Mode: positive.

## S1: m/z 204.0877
Large	89.043 [C4H9S+], 128.144 [C8H18N+ (CS2 lost)], 204.087 [precursor]
Medium	86.097 [C5H12N+], 88.022 [C3H6NS+], 118.069 [C5H12NS+ (C4H6S lost)], 130.069 [C6H12NS+ (C3H6S lost)]
Small	76.923, 76.928, 76.932, 114.037 [C5H8NS+ (C4H10S lost)], 148.025 [C5H10NS2+ (C4H8 lost)], 151.027, 162.040 [C6H12NS2+ (C3H6 lost)], 166.018
Tentative composition C9H18NS2+. This ion alone may not settle the call. Elutes at 18 s.

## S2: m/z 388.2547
Large	89.060 [C4H9O2+ from *CCOCCO], 133.086 [C6H13O3+ from *CCOCCOCCO], 371.228 [C16H35O9+ (NH3 lost)]
Medium	177.112 [C8H17O4+ from *CCOCCOCCOCCO]
Small	221.139, 307.234, 307.284, 307.320, 327.199
Best structure, with high confidence: Octaethylene glycol, OCCOCCOCCOCCOCCOCCOCCOCCO (C16H34O9, [M+NH4]+). Likely class: Organooxygen compounds. Elutes at 191 s.
Chance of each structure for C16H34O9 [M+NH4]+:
  Octaethylene glycol, OCCOCCOCCOCCOCCOCCOCCOCCO 0.91
  not listed 0.09

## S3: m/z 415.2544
Large	89.060 [C4H9O2+ from *CCOCCO], 133.086 [C6H13O3+ from *CCOCCOCCO]
Medium	177.112 [C8H17O4+ from *CCOCCOCCOCCO]
Small	87.045 [C4H7O2+], 307.314
Best structure, with high confidence: Nonaethylene glycol, OCCOCCOCCOCCOCCOCCOCCOCCOCCO (C18H38O10, [M+H]+). Likely class: Organooxygen compounds. Elutes at 202 s.
Chance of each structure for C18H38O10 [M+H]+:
  Nonaethylene glycol, OCCOCCOCCOCCOCCOCCOCCOCCOCCO 0.91
  not listed 0.09

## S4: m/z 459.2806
Large	89.060 [C4H9O2+ from *CCOCCO], 133.086 [C6H13O3+ from *CCOCCOCCO]
Medium	177.112 [C8H17O4+ from *CCOCCOCCOCCO]
Small	87.045 [C4H7O2+], 307.284
Best structure, with high confidence: decaethylene glycol, OCCOCCOCCOCCOCCOCCOCCOCCOCCOCCO (C20H42O11, [M+H]+). Likely class: Organooxygen compounds. Elutes at 209 s.
Chance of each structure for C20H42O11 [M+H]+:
  decaethylene glycol, OCCOCCOCCOCCOCCOCCOCCOCCOCCOCCO 0.91
  not listed 0.09

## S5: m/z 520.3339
Large	89.060 [C4H9O2+ from *CCOCCO], 133.086 [C6H13O3+ from *CCOCCOCCO]
Medium	177.112 [C8H17O4+ from *CCOCCOCCOCCO], 503.306 [C22H47O12+ (NH3 lost)]
Small	87.045 [C4H7O2+], 307.273
[M+NH4]+ of undecaethylene glycol (C22H46O12); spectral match. OCCOCCOCCOCCOCCOCCOCCOCCOCCOCCOCCO. (Organic oxygen compounds / Organooxygen compounds). Elutes at 215 s.

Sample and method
Source given for the study: Pseudomonas chlororaphis group
Mass spectrometer: Q-Exactive
Dataset: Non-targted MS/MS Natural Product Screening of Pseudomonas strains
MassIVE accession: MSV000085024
